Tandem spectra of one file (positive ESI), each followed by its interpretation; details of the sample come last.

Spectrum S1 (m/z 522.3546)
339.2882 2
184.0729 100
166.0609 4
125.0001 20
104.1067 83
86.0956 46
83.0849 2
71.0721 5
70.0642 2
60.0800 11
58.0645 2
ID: lysophosphatidylcholine; LPC 18:1; C26H52NO7P; [M+H]+. Eluted at 11.0 min.
Fragment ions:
60.0800 = C3H10N+
86.0956 = C5H12N+
104.1067 = C5H14NO+
125.0001 = C2H6O4P+
184.0729 = C5H15NO4P+

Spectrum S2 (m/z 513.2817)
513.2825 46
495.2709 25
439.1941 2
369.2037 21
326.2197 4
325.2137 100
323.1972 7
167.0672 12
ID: Likely formula C28H42O7 ([M+Na]+, ion C28H42NaO7+). Likely class: Prenol lipids. Eluted at 11.7 min.
Fragment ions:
167.0672 = C7H12NaO3+
323.1972 = C20H28NaO2+
325.2137 = C20H30NaO2+
495.2709 = C28H40NaO6+ (H2O lost)
513.2825 = C28H42NaO7+ (precursor)

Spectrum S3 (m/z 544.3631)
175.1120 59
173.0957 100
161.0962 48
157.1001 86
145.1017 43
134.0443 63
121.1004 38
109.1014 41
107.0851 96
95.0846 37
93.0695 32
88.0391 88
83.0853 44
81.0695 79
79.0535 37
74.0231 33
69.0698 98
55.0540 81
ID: The ion is C32H50NO6+. Likely class: Steroids and steroid derivatives. Eluted at 11.3 min.
Fragment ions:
55.0540 = C4H7+
69.0698 = C5H9+
74.0231 = C2H4NO2+
79.0535 = C6H7+
81.0695 = C6H9+
83.0853 = C6H11+
88.0391 = C3H6NO2+
93.0695 = C7H9+
95.0846 = C7H11+
107.0851 = C8H11+
109.1014 = C8H13+
121.1004 = C9H13+
134.0443 = C4H8NO4+
145.1017 = C11H13+
157.1001 = C12H13+
161.0962 = C11H13O+
173.0957 = C12H13O+
175.1120 = C12H15O+

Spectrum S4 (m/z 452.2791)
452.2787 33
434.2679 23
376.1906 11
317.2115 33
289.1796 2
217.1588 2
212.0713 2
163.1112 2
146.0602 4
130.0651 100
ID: Likely formula C28H37NO4 ([M+H]+, ion C28H38NO4+). Eluted at 11.4 min.
Fragment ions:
130.0651 = C9H8N+
146.0602 = C9H8NO+
317.2115 = C20H29O3+
434.2679 = C28H36NO3+ (H2O lost)
452.2787 = C28H38NO4+ (precursor)

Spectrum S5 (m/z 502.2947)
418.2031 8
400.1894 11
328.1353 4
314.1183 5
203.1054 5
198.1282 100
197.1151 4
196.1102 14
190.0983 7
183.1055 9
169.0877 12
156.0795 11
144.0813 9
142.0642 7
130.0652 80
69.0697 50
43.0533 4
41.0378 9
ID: C32H39NO4, [M+H]+: C=CC(C)(C)c1cccc2[nH]c3c(c12)CC1CCC2(O)C4=CC(=O)C5OC4(CCC2(C)C31C)OC5(C)C or an isomer (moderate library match). Eluted at 11.7 min.
Fragment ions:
41.0378 = C3H5+
69.0697 = C5H9+
130.0652 = C9H8N+
144.0813 = C10H10N+
156.0795 = C11H10N+
169.0877 = C12H11N+•
198.1282 = C14H16N+
203.1054 = C13H15O2+

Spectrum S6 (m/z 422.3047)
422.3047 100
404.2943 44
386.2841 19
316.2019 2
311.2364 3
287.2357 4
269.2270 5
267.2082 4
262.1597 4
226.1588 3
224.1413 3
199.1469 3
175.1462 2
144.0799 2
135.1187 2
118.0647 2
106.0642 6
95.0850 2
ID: Likely formula C28H39NO2 ([M+H]+, ion C28H40NO2+). Eluted at 11.2 min.
Fragment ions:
106.0642 = C7H8N+
118.0647 = C8H8N+
199.1469 = C15H19+
226.1588 = C16H20N+
262.1597 = C19H20N+
269.2270 = C20H29+
287.2357 = C20H31O+
311.2364 = C22H31O+
386.2841 = C28H36N+ (2 H2O lost)
404.2943 = C28H38NO+ (H2O lost)
422.3047 = C28H40NO2+ (precursor)

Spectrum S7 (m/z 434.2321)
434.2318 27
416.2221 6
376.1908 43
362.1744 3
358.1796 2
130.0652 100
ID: Likely formula C27H31NO4 ([M+H]+, ion C27H32NO4+). Likely class: Naphthopyrans. Eluted at 11.7 min.
Structure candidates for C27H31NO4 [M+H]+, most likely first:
CC1(C)OC23CCC4(C)C(O)(CCC5Cc6c([nH]c7ccccc67)C54C)C2=CC(=O)C1O3, p=0.24
CC1(C)OC23CCC4(C)C(=C2CC(=O)C1O3)C(O)CC1Cc2c([nH]c3ccccc23)C14C, p=0.09
CC1(C)OC23CCC4(C)C(CCC5(O)Cc6c([nH]c7ccccc67)C54C)C2=CC(=O)C1O3 (in silico), p=0.07
not listed, p=0.60
Fragment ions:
130.0652 = C9H8N+
376.1908 = C24H26NO3+ (C3H6O lost)
416.2221 = C27H30NO3+ (H2O lost)
434.2318 = C27H32NO4+ (precursor)

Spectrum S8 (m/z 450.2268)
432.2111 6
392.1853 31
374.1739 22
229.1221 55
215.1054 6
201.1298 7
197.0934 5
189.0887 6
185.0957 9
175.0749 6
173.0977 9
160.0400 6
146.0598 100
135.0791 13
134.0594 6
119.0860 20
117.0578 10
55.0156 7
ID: The ion is C27H32NO5+. Eluted at 11.8 min.
Fragment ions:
117.0578 = C8H7N+•
119.0860 = C9H11+
134.0594 = C8H8NO+
146.0598 = C9H8NO+
175.0749 = C11H11O2+
185.0957 = C13H13O+
215.1054 = C14H15O2+
229.1221 = C15H17O2+
374.1739 = C24H24NO3+ (C3H8O2 lost)
392.1853 = C24H26NO4+ (C3H6O lost)

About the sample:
Species: Aspergillus section Flavi
Acquired on: Agilent Quadrupole Time-of-Flight LC/MS
Sample metadata: extract: isopropanol:ethyl acetate (1:3) with 1% formic acid; material: agar culture plugs; medium: Czapek yeast agar (CYA); time: 7 days
Title: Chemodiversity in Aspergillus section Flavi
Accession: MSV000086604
